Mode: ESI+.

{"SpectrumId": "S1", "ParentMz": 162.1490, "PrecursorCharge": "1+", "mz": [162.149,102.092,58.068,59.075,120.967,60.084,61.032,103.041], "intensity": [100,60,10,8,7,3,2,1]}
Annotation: Ion formula C8H20NO2+; adduct and structure open. Confidence 0.99. RT 0.4 min.
Peak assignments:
- 102.092: C5H12NO+
- 162.149: C8H20NO2+ (precursor)
Possible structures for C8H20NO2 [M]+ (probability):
- CCCOC(O)C[N+](C)(C)C (in silico) 0.14
- CC(C)OC(O)C[N+](C)(C)C (in silico) 0.07
- 2,4-dihydroxypentyl(trimethyl)azanium, CC(O)CC(O)C[N+](C)(C)C 0.04
- not listed 0.75

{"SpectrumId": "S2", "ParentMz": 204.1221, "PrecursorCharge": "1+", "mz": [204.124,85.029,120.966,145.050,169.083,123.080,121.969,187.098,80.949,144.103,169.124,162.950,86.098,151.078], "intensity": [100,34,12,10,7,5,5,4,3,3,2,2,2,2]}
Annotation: Ion formula C9H18NO4+; adduct and structure open. Confidence 1.00. RT 0.4 min.
Peak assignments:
- 85.029: C4H5O2+
- 123.080: C8H11O+
- 144.103: C7H14NO2+
- 145.050: C6H9O4+
- 187.098: C9H15O4+
- 204.124: C9H18NO4+ (precursor)

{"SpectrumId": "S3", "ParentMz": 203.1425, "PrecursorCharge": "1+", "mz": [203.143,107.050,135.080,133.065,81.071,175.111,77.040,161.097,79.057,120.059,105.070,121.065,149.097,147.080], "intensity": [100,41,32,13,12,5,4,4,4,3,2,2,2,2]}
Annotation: Ion formula C14H19O+; adduct and structure open. Confidence 1.00. RT 0.8 min.
Peak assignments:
- 105.070: C8H9+
- 107.050: C7H7O+
- 121.065: C8H9O+
- 133.065: C9H9O+
- 135.080: C9H11O+
- 149.097: C10H13O+
- 161.097: C11H13O+
- 175.111: C12H15O+
- 203.143: C14H19O+ (precursor)

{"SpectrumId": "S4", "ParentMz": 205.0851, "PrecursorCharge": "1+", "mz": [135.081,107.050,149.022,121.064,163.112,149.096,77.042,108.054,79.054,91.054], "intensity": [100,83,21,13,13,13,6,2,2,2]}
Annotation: Ion formula C12H13O3+; adduct and structure open. Confidence 0.94. RT 0.9 min.
Peak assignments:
- 107.050: C7H7O+
- 121.064: C8H9O+
- 135.081: C9H11O+
- 149.096: C10H13O+
Possible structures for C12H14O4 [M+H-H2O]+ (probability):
- Monobutyl phthalate, CCCCOC(=O)c1ccccc1C(=O)O 0.07
- Diethyl phthalate, CCOC(=O)c1ccccc1C(=O)OCC 0.05
- not listed 0.88

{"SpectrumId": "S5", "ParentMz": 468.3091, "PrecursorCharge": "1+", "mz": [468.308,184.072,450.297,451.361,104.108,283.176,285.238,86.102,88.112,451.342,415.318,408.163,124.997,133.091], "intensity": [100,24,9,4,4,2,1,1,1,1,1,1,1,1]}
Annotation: Lipid: LPC 14:0 (C22H46NO7P, [M+H]+). RT 1.1 min.
Peak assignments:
- 88.112: C5H14N+
- 104.108: C5H14NO+
- 184.072: C9H12O4+•
- 450.297: C22H45NO6P+
- 468.308: C22H47NO7P+ (precursor)

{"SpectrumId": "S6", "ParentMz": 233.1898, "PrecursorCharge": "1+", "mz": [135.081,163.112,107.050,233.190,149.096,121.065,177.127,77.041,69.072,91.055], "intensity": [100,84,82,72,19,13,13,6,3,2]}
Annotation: Ion formula C16H25O+; adduct and structure open. Confidence 1.00. RT 1.2 min.
Peak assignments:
- 107.050: C7H7O+
- 121.065: C8H9O+
- 135.081: C9H11O+
- 149.096: C10H13O+
- 163.112: C11H15O+
- 177.127: C12H17O+
- 233.190: C16H25O+ (precursor)

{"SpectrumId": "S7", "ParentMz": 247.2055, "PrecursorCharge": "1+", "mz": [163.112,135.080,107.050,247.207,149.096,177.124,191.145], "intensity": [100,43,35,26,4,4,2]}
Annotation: Best ion formula, uncertain: C17H27O+. Confidence 0.64. RT 1.5 min.
Peak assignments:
- 107.050: C7H7O+
- 135.080: C9H11O+
- 149.096: C10H13O+
- 163.112: C11H15O+
- 247.207: C17H27O+ (precursor)

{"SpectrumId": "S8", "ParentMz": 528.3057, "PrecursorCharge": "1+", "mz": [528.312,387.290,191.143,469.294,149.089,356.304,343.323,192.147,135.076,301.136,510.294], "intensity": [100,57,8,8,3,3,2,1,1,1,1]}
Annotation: LPE 22:5, C27H46NO7P, [M+H]+; lysophosphatidylethanolamine by its class-specific fragments. The chain is known only by its carbons and double bonds. RT 1.6 min.
Peak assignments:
- 191.143: C13H19O+
- 387.290: C25H39O3+
- 469.294: C25H44NO5P+•
- 528.312: C27H47NO7P+ (precursor)

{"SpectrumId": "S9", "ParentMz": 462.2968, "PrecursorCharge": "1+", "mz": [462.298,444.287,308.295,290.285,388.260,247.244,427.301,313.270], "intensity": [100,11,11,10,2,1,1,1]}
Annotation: Level 4: C23H44NO6P | [M+H]+. RT 1.6 min.
Peak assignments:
- 290.285: C20H36N+
- 308.295: C20H38NO+
- 388.260: C20H39NO4P+
- 444.287: C23H43NO5P+
- 462.298: C23H45NO6P+ (precursor)

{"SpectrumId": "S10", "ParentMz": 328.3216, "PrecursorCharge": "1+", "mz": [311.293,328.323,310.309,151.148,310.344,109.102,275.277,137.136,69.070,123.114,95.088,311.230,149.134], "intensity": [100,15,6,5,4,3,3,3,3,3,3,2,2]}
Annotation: Ion formula C20H42NO2+; adduct and structure open. Confidence 1.00. RT 1.8 min.
Peak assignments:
- 151.148: C11H19+
- 310.309: C20H40NO+
- 311.293: C20H39O2+
- 328.323: C20H42NO2+ (precursor)

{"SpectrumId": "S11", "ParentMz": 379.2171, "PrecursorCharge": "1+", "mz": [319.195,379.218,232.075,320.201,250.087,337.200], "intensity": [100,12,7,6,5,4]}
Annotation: Ion C24H28FN2O+; neutral C24H27FN2O, RDBE 12; structure open. RT 1.9 min.
Peak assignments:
- 232.075: C16H10NO+
- 319.195: C22H25NO+•
- 379.218: C24H28FN2O+ (precursor)

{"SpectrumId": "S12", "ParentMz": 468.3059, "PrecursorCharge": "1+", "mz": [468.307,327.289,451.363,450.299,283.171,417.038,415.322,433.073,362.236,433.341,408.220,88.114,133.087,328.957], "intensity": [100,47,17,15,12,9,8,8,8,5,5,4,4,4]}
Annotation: [M+H]+ of LPE 17:0, C22H46NO7P (rule-based lipid annotation). RT 2.0 min.
Peak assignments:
- 327.289: C20H39O3+
- 450.299: C22H45NO6P+
- 468.307: C22H47NO7P+ (precursor)

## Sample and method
Organism or sample type: Mus musculus
Time: 16 weeks of age
Strain: C57BL/6
Material: dorsal root ganglia
Treatment: high-fat diet
Project: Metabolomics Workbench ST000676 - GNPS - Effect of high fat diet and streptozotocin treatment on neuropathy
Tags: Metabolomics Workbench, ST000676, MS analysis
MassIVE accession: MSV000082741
